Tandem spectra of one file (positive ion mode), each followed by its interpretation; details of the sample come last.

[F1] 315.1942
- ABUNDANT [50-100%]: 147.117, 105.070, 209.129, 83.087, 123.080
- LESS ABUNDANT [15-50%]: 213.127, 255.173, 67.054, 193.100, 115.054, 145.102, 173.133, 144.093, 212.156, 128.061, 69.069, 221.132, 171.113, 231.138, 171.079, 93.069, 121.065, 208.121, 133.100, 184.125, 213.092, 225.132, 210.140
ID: Peaks explained: 213.127 C15H17O+, 147.117 C11H15+, 123.080 C8H11O+, 115.054 C9H7+, 105.070 C8H9+, 67.054 C5H7+. Ion formula C20H27O3+; adduct and structure open. RT = 17.9 min

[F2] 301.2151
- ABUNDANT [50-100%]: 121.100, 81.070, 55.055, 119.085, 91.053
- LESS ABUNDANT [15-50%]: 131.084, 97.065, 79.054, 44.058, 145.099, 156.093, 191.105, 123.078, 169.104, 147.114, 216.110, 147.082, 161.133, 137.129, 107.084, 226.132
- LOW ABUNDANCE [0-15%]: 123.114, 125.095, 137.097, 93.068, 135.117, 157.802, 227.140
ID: Fragment formulas: 119.085 C9H11+, 97.065 C6H9O+, 81.070 C6H9+, 55.055 C4H7+. Ion formula C20H29O2+; adduct and structure open. RT = 17.8 min

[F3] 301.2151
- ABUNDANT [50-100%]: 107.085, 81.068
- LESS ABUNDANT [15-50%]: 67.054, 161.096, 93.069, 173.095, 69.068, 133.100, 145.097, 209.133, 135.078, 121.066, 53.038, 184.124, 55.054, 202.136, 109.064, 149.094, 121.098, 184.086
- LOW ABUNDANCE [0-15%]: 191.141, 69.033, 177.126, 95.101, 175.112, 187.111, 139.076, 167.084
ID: Main product ions: 107.085 C8H11+, 67.054 C5H7+. Ion formula C20H29O2+; adduct and structure open. RT = 17.9 min

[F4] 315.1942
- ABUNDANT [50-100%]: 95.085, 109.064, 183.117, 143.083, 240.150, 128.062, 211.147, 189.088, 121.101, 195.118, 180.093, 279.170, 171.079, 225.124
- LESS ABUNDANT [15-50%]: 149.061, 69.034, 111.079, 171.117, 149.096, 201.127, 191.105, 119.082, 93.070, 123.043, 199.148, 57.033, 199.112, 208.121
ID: Main product ions: 183.117 C14H15+, 171.117 C13H15+, 149.096 C10H13O+, 109.064 C7H9O+, 95.085 C7H11+, 69.034 C4H5O+. Ion formula C20H27O3+; adduct and structure open. RT = 18.0 min

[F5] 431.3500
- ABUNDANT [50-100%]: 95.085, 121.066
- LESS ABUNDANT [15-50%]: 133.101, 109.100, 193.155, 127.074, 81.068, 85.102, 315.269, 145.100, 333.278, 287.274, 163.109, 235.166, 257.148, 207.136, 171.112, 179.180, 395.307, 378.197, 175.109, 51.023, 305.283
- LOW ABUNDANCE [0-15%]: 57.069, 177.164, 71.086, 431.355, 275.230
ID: Fragment formulas: 121.066 C8H9O+, 95.085 C7H11+. Ion formula C28H47O3+; adduct and structure open. RT = 18.0 min

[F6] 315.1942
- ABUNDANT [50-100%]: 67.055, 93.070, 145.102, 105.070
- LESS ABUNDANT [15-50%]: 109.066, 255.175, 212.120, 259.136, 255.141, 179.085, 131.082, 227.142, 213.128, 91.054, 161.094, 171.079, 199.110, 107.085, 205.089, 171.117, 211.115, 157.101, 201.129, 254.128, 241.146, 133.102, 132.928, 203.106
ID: Assigned ions: 145.102 C11H13+, 105.070 C8H9+, 93.070 C7H9+, 67.055 C5H7+. Ion formula C20H27O3+; adduct and structure open. RT = 18.0 min

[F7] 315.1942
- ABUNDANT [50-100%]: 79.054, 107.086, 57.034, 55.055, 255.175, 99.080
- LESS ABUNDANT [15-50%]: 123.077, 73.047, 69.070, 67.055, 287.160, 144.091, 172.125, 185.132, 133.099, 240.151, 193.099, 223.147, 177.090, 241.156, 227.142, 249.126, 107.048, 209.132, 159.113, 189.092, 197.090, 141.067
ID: Ion formula C20H27O3+; adduct and structure open. RT = 17.9 min

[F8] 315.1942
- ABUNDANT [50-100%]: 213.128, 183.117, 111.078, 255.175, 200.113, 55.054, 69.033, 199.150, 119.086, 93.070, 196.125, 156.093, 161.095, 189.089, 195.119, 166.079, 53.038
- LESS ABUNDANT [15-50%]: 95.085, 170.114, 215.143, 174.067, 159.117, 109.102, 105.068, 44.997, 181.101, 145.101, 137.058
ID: Peaks explained: 255.175 C18H23O+, 213.128 C15H17O+, 183.117 C14H15+, 55.054 C4H7+. Ion formula C20H27O3+; adduct and structure open. RT = 17.9 min

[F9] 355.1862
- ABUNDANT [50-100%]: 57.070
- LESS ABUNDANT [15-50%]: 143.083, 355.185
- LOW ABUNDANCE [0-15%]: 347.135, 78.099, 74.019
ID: Ion formula C20H28NaO4+; adduct and structure open. RT = 17.9 min

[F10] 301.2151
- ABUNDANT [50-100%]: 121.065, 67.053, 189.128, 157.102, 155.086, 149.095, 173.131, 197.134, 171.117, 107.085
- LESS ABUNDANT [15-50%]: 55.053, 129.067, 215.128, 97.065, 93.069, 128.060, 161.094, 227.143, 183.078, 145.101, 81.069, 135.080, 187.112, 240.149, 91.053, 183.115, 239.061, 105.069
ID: Assigned ions: 197.134 C15H17+, 189.128 C13H17O+, 157.102 C12H13+, 155.086 C12H11+, 149.095 C10H13O+, 121.065 C8H9O+. Ion formula C20H29O2+; adduct and structure open. RT = 17.9 min

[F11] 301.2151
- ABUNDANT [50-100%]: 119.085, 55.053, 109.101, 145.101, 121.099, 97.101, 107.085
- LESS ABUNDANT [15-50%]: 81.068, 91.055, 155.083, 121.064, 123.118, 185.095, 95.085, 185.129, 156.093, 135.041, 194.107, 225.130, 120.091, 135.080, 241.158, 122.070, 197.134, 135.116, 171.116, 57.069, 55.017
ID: Assigned ions: 119.085 C9H11+, 55.053 C4H7+. Ion formula C20H29O2+; adduct and structure open. RT = 18.0 min

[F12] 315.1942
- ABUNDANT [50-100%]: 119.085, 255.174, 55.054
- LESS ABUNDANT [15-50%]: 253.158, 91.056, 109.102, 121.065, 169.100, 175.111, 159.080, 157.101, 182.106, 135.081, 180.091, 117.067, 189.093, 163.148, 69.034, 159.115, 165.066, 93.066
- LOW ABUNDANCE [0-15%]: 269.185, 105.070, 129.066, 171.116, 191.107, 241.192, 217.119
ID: Main product ions: 255.174 C18H23O+, 253.158 C18H21O+, 119.085 C9H11+, 55.054 C4H7+. Ion formula C20H27O3+; adduct and structure open. RT = 18.1 min

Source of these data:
Source: Sandwithia guyanensis
MS platform: 6520 Quadrupole Time-of-Flight LC/MS
Preparation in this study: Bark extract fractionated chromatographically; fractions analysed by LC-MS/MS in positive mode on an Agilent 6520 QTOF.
Sample metadata: material: bark; fraction: F6
Dataset: Sandwithia guyanensis extract and fractions
Tags: Sandwithia, Euphorbiaceae
